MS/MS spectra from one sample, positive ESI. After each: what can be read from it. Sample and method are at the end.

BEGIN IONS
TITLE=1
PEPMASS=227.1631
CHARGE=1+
85.025 9
107.084 7 C8H11+ (C5H12O3 lost)
109.061 7
109.097 61
121.098 11
123.075 19
124.080 10
127.107 28
133.098 15
151.111 25 C10H15O+ (C3H8O2 lost)
153.088 17
155.105 8 C9H15O2+ (C4H8O lost)
165.133 8
167.141 21 C11H19O+ (C2H4O2 lost)
183.138 12 C11H19O2+ (C2H4O lost)
191.142 38 C13H19O+ (2 H2O lost)
208.094 9
209.152 100 C13H21O2+ (H2O lost)
210.051 8
210.154 8
216.078 8
227.163 29 precursor
END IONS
Likely formula C13H22O3 ([M+H]+, ion C13H23O3+). Confidence 0.91. RT 162 s.

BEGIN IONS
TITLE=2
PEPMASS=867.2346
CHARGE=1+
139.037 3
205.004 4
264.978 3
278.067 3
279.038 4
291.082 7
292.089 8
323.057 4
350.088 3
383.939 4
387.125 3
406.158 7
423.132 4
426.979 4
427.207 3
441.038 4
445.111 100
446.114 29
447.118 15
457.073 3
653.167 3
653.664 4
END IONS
Ion formula C40H44NaO20+; adduct and structure open. Likely class: Flavonoids. Confidence 0.92. RT 125 s.

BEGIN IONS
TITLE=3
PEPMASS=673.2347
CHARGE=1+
181.047 100 C9H9O4+
182.050 16
183.055 2
185.079 10 C9H13O4+
197.077 2
199.057 13
251.091 4
275.091 2
291.087 2
295.119 4
313.125 4
314.122 2
325.090 6 C15H17O8+
331.139 3
343.102 24 C15H19O9+
344.107 8
365.135 2
409.213 2
671.345 16
END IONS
Likely formula C30H40O17 ([M+H]+, ion C30H41O17+). Likely class: Tannins. Confidence 0.96. RT 163 s.

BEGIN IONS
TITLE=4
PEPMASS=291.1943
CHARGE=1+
133.061 8
161.056 100
162.059 11
178.059 3
179.068 73 C10H11O3+ (C8H16 lost)
180.070 5
END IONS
Neutral formula C18H26O3 ([M+H]+); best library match Octinoxate, SMILES CCCCC(CC)COC(=O)C=Cc1ccc(OC)cc1. Belongs to Cinnamic acids and derivatives. RT 313 s.

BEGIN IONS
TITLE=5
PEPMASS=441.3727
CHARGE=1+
109.096 16
173.133 11 C13H17+
175.141 13
177.162 13 C13H21+
179.139 22
189.163 11 C14H21+
191.172 12
203.177 17 C15H23+
217.157 14 C15H21O+
219.172 16 C15H23O+
219.212 25
231.175 12 C16H23O+
231.206 16
235.168 21 C15H23O2+
269.222 23 C20H29+ (C10H20O2 lost)
405.347 62 C30H45+ (2 H2O lost)
406.352 17
423.360 100 C30H47O+ (H2O lost)
424.359 18
425.365 13
439.350 26
441.368 93 precursor
END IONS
Ion formula C30H49O2+; adduct and structure open. Confidence 0.97. RT 330 s.

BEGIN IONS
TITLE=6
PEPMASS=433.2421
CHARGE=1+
97.096 7
125.092 22
135.074 5
171.098 9
175.106 6
189.111 21 C9H17O4+
227.126 95 C12H19O4+
228.129 11
235.130 19 C14H19O3+ (C7H18O6 lost)
236.128 3
245.136 86 C12H21O5+ (C9H16O4 lost)
246.138 8
293.134 3
295.158 4
377.156 21
397.220 41 C21H33O7+ (2 H2O lost)
398.227 6
399.232 3
415.232 100 C21H35O8+ (H2O lost)
416.236 17
418.231 3
431.243 7
END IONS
Ion formula probably C21H37O9+. RT 209 s.

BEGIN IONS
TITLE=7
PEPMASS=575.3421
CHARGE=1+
171.099 38
189.109 32
227.126 62 C12H19O4+
228.129 12
245.137 34 C12H21O5+
313.197 6
337.105 25
365.134 13
369.228 41 C20H33O6+
370.228 11
387.238 100 C20H35O7+ (C9H16O4 lost)
388.240 26
397.224 17 C21H33O7+ (C8H18O4 lost)
399.240 7 C21H35O7+ (C8H16O4 lost)
415.230 62 C21H35O8+ (C8H16O3 lost)
416.239 12
539.319 36 C29H47O9+ (2 H2O lost)
540.323 8
557.332 60 C29H49O10+ (H2O lost)
558.335 26
559.324 6
573.302 8
END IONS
Likely formula C29H50O11 ([M+H]+, ion C29H51O11+). Likely class: Glycerolipids. Confidence 0.93. RT 235 s.

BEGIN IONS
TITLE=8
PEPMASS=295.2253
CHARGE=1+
97.098 11
99.037 10
99.074 16
113.092 11
125.087 14
127.106 12
133.096 11
135.076 10
137.131 19 C10H17+ (C8H14O3 lost)
149.131 18 C11H17+ (C7H14O3 lost)
151.106 11
173.128 11
177.127 11 C12H17O+ (C6H14O2 lost)
179.141 16 C12H19O+ (C6H12O2 lost)
189.109 11
195.138 12 C12H19O2+ (C6H12O lost)
213.098 10
259.206 22 C18H27O+ (2 H2O lost)
277.172 13
277.216 100 C18H29O2+ (H2O lost)
279.232 45
295.225 69 precursor
END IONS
Ion formula C18H31O3+; adduct and structure open. Confidence 0.97. RT 243 s.

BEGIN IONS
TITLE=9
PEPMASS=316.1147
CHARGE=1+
105.027 3
149.055 100 C7H10NaO2+ (C8H9NO3 lost)
150.059 11
151.060 3
177.018 2
211.045 2
233.072 3
279.140 2
294.052 2
316.116 24 precursor
END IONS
Ion formula C15H19NNaO5+; adduct and structure open. Likely class: Benzene and substituted derivatives. This ion alone may not settle the call. Confidence 0.91. RT 183 s.

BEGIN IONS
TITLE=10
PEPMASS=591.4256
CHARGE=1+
411.362 100 C29H47O+ (C6H12O6 lost)
412.365 36
413.369 5
429.373 7 C29H49O2+ (C6H10O5 lost)
430.378 3
589.428 3
591.427 10 precursor
END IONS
Likely formula C35H58O7 ([M+H]+, ion C35H59O7+). Confidence 0.95. RT 315 s.
Candidates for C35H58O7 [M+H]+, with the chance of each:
CCC(CCC(C)C1CCC2C3C(=O)C=C4CC(OC5OC(CO)C(O)C(O)C5O)CCC4(C)C3CCC12C)C(C)C 47%
none of these 53%

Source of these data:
Organism: Homo sapiens
Acquired on: maXis
Study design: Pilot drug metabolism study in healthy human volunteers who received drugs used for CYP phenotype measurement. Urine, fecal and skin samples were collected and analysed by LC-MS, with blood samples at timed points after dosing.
Material: skin
Clinical group: healthy
Title: DrugMetabolism
MassIVE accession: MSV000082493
